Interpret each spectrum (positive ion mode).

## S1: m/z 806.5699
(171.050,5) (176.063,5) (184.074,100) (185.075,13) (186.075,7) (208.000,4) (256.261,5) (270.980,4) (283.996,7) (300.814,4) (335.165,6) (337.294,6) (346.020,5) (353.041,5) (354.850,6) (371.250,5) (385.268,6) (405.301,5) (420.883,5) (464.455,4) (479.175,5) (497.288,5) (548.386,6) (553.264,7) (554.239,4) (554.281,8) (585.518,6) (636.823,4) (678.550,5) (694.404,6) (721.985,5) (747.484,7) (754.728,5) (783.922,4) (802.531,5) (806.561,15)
PC 38:6, C46H80NO8P, [M+H]+; phosphatidylcholine by its class-specific fragments. Only the total of carbons and double bonds is known. tR 8.8 min.
Peak assignments: 186.075 C8H12NO4+; 208.000 C5H7NO6P+; 283.996 C10H7NO7P+; 335.165 C22H23O3+; 385.268 C18H42O6P+; 405.301 C25H41O4+; 548.386 C32H55NO4P+; 806.561 C46H81NO8P+ precursor

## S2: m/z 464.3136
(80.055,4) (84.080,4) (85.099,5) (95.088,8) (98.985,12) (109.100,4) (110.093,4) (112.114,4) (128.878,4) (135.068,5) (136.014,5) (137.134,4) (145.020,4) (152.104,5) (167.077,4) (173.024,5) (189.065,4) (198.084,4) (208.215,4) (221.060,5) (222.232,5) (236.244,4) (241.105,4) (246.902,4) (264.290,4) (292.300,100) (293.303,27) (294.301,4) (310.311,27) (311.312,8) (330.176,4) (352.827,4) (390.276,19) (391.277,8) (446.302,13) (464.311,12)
Likely formula C23H46NO6P ([M+H]+, ion C23H47NO6P+). Likely class: Glycerophospholipids. (p = 0.93). tR 7.1 min.
Possible structures for C23H46NO6P [M+H]+ (probability): CCCCCC=CCC=CCCCCCCCCNCCOP(=O)(O)OCC(O)CO (in silico): 14%; other: 86%
Peak assignments: 84.080 C5H10N+; 98.985 H4O4P+; 292.300 C20H38N+; 310.311 C20H40NO+; 390.276 C20H41NO4P+ loss of C3H6O2; 446.302 C23H45NO5P+ loss of H2O; 464.311 C23H47NO6P+ precursor

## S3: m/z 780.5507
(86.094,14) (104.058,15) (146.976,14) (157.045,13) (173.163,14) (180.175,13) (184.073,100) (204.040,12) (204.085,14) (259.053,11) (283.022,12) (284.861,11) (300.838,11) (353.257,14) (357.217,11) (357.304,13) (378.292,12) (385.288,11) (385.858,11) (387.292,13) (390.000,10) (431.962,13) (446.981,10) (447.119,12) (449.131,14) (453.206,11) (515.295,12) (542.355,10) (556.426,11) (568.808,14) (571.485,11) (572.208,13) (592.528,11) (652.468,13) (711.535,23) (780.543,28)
phosphatidylcholine; PC 36:5; C44H78NO8P; [M+H]+. tR 8.4 min.
Peak assignments: 180.175 C12H22N+; 204.085 C8H14NO5+; 353.257 C20H35NO4+•; 357.217 C19H34O4P+; 357.304 C24H39NO+•; 453.206 C23H34O7P+; 592.528 C37H70NO4+; 652.468 C37H67NO6P+

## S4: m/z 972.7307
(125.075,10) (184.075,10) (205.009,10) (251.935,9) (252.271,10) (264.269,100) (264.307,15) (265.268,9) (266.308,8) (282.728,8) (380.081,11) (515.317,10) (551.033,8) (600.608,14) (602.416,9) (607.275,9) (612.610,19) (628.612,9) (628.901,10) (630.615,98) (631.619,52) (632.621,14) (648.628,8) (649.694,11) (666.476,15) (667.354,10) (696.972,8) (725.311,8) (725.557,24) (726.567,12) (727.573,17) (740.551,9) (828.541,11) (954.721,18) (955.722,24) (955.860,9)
Likely formula C54H101NO13 ([M+H]+, ion C54H102NO13+). Likely class: Sphingolipids. (p = 0.99). tR 9.2 min.
Peak assignments: 264.269 C18H34N+; 380.081 C13H18NO12+; 515.317 C34H43O4+; 600.608 C41H78NO+; 612.610 C42H78NO+; 630.615 C42H80NO2+; 648.628 C42H82NO3+; 666.476 C34H68NO11+; 725.557 C42H77O9+; 726.567 C38H80NO11+; 727.573 C42H79O9+; 740.551 C38H78NO12+; 954.721 C54H100NO12+ loss of H2O

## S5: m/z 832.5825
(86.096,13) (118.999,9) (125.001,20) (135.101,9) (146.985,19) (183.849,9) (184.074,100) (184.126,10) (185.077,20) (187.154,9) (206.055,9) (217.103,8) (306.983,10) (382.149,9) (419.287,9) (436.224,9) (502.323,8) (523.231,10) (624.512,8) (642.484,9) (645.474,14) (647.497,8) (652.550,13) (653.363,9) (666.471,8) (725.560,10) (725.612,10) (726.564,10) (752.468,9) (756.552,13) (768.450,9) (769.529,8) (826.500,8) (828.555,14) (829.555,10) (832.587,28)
Likely formula C48H82NO8P ([M+H]+, ion C48H83NO8P+). Likely class: Glycerophospholipids. (p = 0.90). tR 9.4 min.
Peak assignments: 86.096 C5H12N+; 125.001 C2H6O4P+; 135.101 C6H15O3+; 146.985 C4H4O4P+; 624.512 C37H71NO4P+; 642.484 C36H69NO6P+; 647.497 C36H72O7P+; 725.560 C46H78O4P+; 725.612 C47H81O5+; 756.552 C42H79NO8P+ loss of C6H4; 832.587 C48H83NO8P+ precursor

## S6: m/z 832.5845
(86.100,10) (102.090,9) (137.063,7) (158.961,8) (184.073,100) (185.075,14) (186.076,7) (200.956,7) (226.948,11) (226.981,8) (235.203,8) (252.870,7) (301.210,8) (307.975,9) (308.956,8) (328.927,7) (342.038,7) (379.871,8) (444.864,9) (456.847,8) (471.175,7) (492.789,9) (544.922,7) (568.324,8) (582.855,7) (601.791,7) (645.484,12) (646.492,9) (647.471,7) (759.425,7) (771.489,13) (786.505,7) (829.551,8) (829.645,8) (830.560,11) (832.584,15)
[M+H]+ of PC 40:7, C48H82NO8P (rule-based lipid annotation). tR 13.3 min.
Peak assignments: 645.484 C36H70O7P+; 832.584 C48H83NO8P+ precursor

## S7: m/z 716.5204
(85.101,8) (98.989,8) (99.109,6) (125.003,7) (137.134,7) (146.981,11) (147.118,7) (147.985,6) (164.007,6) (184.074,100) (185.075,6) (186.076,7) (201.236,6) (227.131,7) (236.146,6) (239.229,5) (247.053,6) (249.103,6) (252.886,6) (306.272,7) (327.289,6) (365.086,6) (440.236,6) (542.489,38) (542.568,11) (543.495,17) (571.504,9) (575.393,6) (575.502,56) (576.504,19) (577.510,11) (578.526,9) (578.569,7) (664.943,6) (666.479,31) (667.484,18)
Ion formula C39H75NO8P+; adduct and structure open. Likely class: Glycerophospholipids. (p = 0.99). tR 9.5 min.
Peak assignments: 85.101 C6H13+; 147.118 C11H15+; 327.289 C20H39O3+; 542.568 C38H72N+; 571.504 C38H67O3+; 575.502 C37H67O4+

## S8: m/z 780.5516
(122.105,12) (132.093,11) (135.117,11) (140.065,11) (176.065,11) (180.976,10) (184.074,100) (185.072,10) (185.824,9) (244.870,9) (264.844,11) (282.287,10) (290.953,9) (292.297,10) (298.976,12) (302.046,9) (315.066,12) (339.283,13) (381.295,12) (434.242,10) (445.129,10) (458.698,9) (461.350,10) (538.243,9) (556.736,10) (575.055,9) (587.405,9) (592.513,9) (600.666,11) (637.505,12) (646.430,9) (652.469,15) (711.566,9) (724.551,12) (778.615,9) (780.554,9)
Level 3: PC 36:5 | C44H78NO8P | [M+H]+. tR 8.8 min.
Peak assignments: 135.117 C10H15+; 587.405 C32H60O7P+; 652.469 C37H67NO6P+; 780.554 C44H79NO8P+ precursor

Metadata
Organism: Homo sapiens
Acquired on: maXis
Material: sputum
Method: C18 reversed-phase, positive ESI, maXis qTOF
Data set: Cross Sectional CF Sputum Samples
Repository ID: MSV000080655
